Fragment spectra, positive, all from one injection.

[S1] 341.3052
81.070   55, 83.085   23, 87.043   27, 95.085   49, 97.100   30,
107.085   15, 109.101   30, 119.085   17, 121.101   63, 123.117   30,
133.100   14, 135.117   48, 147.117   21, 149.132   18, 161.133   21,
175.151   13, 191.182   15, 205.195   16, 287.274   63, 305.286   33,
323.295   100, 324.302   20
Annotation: Likely formula C21H40O3 ([M+H]+, ion C21H41O3+). Confidence 0.98. Retention 400 s.
Chance of each structure for C21H40O3 [M+H]+: henicosa-12,15-diene-1,2,4-triol, CCCCCC=CCC=CCCCCCCCC(O)CC(O)CO 0.27; henicosa-12,15-diene-1,2,3-triol, CCCCCC=CCC=CCCCCCCCCC(O)C(O)CO 0.05; none of these 0.68
Fragment ions: 81.070 C6H9+; 83.085 C6H11+; 87.043 C4H7O2+; 95.085 C7H11+; 107.085 C8H11+; 109.101 C8H13+; 119.085 C9H11+; 121.101 C9H13+; 123.117 C9H15+; 135.117 C10H15+; 147.117 C11H15+; 149.132 C11H17+; 161.133 C12H17+; 287.274 C21H35+ loss of 3 H2O; 305.286 C21H37O+ loss of 2 H2O; 323.295 C21H39O2+ loss of H2O

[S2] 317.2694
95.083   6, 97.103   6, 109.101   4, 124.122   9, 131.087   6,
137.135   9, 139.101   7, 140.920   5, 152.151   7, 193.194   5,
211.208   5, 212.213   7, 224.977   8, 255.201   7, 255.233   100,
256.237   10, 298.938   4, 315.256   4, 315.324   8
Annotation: Composition C18H37O4+; not identified further. Confidence 0.91. Retention 422 s.
Chance of each structure for C18H36O4 [M+H]+: 2-(2-hydroxyethoxy)ethyl tetradecanoate, CCCCCCCCCCCCCC(=O)OCCOCCO 0.34; 2-[12-(1,3-dioxolan-2-yl)-2-methyldodecan-2-yl]oxyethanol, CC(C)(CCCCCCCCCCC1OCCO1)OCCO 0.09; 9,10-Dihydroxystearic acid, CCCCCCCCC(O)C(O)CCCCCCCC(=O)O 0.06; none of these 0.51
Fragment ions: 109.101 C8H13+; 131.087 C10H11+; 255.233 C16H31O2+ loss of C2H6O2

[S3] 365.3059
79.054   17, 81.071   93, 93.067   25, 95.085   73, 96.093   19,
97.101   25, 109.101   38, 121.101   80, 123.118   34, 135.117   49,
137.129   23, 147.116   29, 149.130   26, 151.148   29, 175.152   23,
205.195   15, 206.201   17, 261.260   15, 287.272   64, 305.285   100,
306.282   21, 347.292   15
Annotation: Composition C23H41O3+; not identified further. Confidence 1.00. Retention 435 s.
Fragment ions: 79.054 C6H7+; 81.071 C6H9+; 95.085 C7H11+; 97.101 C7H13+; 109.101 C8H13+; 121.101 C9H13+; 123.118 C9H15+; 135.117 C10H15+; 147.116 C11H15+; 151.148 C11H19+; 205.195 C15H25+; 287.272 C21H35+ loss of C2H6O3; 305.285 C21H37O+ loss of C2H4O2

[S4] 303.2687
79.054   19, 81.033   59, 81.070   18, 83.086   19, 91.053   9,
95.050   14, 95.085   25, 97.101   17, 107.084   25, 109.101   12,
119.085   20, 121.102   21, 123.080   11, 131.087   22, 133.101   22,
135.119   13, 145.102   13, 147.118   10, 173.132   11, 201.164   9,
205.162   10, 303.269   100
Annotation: Composition C21H35O+; not identified further. Confidence 1.00. Retention 438 s.
Chance of each structure for C21H34O [M+H]+: 2-[(8Z,11Z)-heptadeca-8,11-dienyl]furan, CCCCCC=CCC=CCCCCCCCc1ccco1 0.11; none of these 0.89
Fragment ions: 79.054 C6H7+; 81.033 C5H5O+; 81.070 C6H9+; 83.086 C6H11+; 95.050 C6H7O+; 95.085 C7H11+; 97.101 C7H13+; 109.101 C8H13+; 119.085 C9H11+; 121.102 C9H13+; 123.080 C8H11O+; 131.087 C10H11+; 133.101 C10H13+; 147.118 C11H15+; 173.132 C13H17+; 201.164 C15H21+; 303.269 C21H35O+ (precursor)

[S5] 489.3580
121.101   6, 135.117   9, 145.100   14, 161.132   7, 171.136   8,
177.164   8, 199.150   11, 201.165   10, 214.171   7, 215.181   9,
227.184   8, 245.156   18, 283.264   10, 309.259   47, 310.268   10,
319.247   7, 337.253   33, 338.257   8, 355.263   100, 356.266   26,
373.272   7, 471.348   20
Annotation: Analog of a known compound (CC(CCC(=O)OCC=CCO)C1CCC2C3CCC4CC(O)CCC4(C)C3CC(=O)C12C); mass difference +28.0313, +C2H4. (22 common, 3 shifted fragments) Ion C30H49O5+, neutral C30H48O5. The link is tentative. Retention 439 s.
Fragment ions: 121.101 C9H13+; 135.117 C10H15+; 161.132 C12H17+; 177.164 C13H21+; 201.165 C15H21+; 215.181 C16H23+; 309.259 C23H33+; 319.247 C17H35O5+; 355.263 C24H35O2+; 471.348 C30H47O4+ loss of H2O

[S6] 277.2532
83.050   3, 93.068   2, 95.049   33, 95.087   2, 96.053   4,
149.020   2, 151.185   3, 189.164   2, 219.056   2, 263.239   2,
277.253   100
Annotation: Likely formula C19H32O ([M+H]+, ion C19H33O+). Confidence 0.92. Retention 441 s.
Chance of each structure for C19H32O [M+H]+: 3-tridecylphenol, CCCCCCCCCCCCCc1cccc(O)c1 0.37; 2-[(E)-pentadec-1-enyl]furan, CCCCCCCCCCCCCC=Cc1ccco1 0.10; none of these 0.53
Fragment ions: 83.050 C5H7O+; 95.049 C6H7O+; 189.164 C14H21+ loss of C5H12O; 263.239 C18H31O+ loss of CH2; 277.253 C19H33O+ (precursor)

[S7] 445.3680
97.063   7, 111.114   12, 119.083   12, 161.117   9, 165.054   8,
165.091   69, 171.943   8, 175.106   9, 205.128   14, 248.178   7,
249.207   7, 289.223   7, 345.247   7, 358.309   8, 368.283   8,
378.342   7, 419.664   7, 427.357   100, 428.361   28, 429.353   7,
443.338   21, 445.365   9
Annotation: Composition C29H49O3+; not identified further. Confidence 0.96. Retention 448 s.
Fragment ions: 161.117 C8H17O3+; 165.054 C9H9O3+; 165.091 C10H13O2+; 427.357 C29H47O2+ loss of H2O; 445.365 C29H49O3+ (precursor)

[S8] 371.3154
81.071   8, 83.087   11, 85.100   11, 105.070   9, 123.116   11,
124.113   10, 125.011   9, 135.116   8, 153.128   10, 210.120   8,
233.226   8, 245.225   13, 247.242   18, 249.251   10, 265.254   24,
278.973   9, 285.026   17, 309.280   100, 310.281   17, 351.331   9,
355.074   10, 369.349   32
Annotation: Composition C22H43O4+; not identified further. Confidence 0.97. Retention 466 s.
Fragment ions: 105.070 C8H9+; 123.116 C9H15+; 153.128 C10H17O+; 265.254 C18H33O+; 309.280 C20H37O2+ loss of C2H6O2

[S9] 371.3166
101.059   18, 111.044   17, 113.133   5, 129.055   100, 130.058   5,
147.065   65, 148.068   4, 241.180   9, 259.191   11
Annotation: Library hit: Di(2-ethylhexyl) adipate; C22H42O4; [M+H]+; CCCCC(CC)COC(=O)CCCCC(=O)OCC(CC)CCCC. Class: Lipids and lipid-like molecules / Fatty Acyls. Retention 501 s.
Fragment ions: 101.059 C5H9O2+; 111.044 C6H7O2+; 129.055 C6H9O3+; 147.065 C6H11O4+; 241.180 C14H25O3+ from *C(=O)CCCCC(=O)OCC(CC)CCCC; 259.191 C14H27O4+ from *OC(=O)CCCCC(=O)OCC(CC)CCCC

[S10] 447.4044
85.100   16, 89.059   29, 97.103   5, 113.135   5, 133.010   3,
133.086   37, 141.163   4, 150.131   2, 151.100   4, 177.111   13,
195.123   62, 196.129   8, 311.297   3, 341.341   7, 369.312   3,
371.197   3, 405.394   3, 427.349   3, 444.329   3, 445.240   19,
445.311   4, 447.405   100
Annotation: Likely formula C26H54O5 ([M+H]+, ion C26H55O5+). Confidence 0.91. Retention 512 s.
Chance of each structure for C26H54O5 [M+H]+: 2-[2-[2-(2-octadecoxyethoxy)ethoxy]ethoxy]ethanol, CCCCCCCCCCCCCCCCCCOCCOCCOCCOCCO 0.49; none of these 0.51
Fragment ions: 85.100 C6H13+; 195.123 C8H19O5+; 341.341 C22H45O2+; 447.405 C26H55O5+ (precursor)

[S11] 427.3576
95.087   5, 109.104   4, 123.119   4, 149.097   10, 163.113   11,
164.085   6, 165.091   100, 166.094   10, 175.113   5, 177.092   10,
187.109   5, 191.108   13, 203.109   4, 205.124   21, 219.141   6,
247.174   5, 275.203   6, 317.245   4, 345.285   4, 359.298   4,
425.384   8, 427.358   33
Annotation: Likely formula C29H46O2 ([M+H]+, ion C29H47O2+). Class: Prenol lipids. Confidence 0.95. Retention 558 s.
Chance of each structure for C29H46O2 [M+H]+: CC(C)=CCCC(C)=CCCC(C)CCCC1(C)CCc2c(C)c(O)c(C)c(C)c2O1 0.38; C=CC(C(C)CCC=C(C)CCCC(C)C)C1(C)CCc2c(C)c(O)c(C)c(C)c2O1 0.07; Cc1c(C)c2c(c(C)c1O)CCC(C)(CCCC(C)CC=CC(C)C=CCC(C)C)O2 0.04; CC(C)=CCCC(C)CCCC(C)=CCCC1(C)CCc2c(C)c(O)c(C)c(C)c2O1 (in silico) 0.03; none of these 0.48
Fragment ions: 149.097 C10H13O+; 165.091 C10H13O2+; 175.113 C12H15O+; 177.092 C11H13O2+; 191.108 C12H15O2+; 205.124 C13H17O2+; 427.358 C29H47O2+ (precursor)

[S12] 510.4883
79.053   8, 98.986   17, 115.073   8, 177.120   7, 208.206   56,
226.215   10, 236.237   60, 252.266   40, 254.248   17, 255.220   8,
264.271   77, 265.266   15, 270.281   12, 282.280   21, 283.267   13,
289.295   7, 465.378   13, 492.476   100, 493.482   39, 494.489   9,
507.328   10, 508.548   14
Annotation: Lipid: Cer 32:1;O2 (C32H63NO3, [M+H]+). Only the total of carbons and double bonds is known. Retention 560 s.
Fragment ions: 208.206 C14H26N+; 236.237 C16H30N+; 254.248 C16H32NO+; 270.281 C17H36NO+; 282.280 C18H36NO+; 492.476 C32H62NO2+ loss of H2O

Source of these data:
Organism: Homo sapiens
Acquired on: maXis impact HD
Sample: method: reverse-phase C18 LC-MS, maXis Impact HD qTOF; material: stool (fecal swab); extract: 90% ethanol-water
Project: American Gut Phase 1 - Metabolomics
Tags: human, stool, fecal, metabolome
MassIVE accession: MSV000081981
